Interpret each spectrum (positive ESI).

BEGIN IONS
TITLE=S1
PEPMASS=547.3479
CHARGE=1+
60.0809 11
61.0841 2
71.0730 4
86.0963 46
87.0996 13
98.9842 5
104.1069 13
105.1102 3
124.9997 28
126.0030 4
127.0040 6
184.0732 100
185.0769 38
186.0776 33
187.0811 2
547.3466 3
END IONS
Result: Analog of LPC 20:3; mass difference +0.9952, +N -CH. That gives C27H51N2O7P ([M+H]+). The scaffold is a hypothesis. tR 433 s.

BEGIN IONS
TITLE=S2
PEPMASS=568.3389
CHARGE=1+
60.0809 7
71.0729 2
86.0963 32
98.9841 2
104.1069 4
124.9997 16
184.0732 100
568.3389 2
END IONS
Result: Peaks explained: 184.0732 C5H15NO4P+, 124.9997 C2H6O4P+, 86.0963 C5H12N+, 60.0809 C3H10N+. Lipid: LPC 22:6 (C30H50NO7P, [M+H]+). tR 434 s.

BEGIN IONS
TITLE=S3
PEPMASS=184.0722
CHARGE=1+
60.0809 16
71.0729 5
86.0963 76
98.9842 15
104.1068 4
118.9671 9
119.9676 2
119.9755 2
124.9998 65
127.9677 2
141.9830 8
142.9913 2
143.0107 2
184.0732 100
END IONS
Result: Composition C5H15NO4P+; not identified further. Possibly formed in the source. tR 434 s.

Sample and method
Organism: Mus musculus
MS platform: Q Exactive
This injection: material: ileum; extract: 70% methanol
Study: BAAT knockout mouse metabolome
Tags: Mouse, bile acid, BAAT
MassIVE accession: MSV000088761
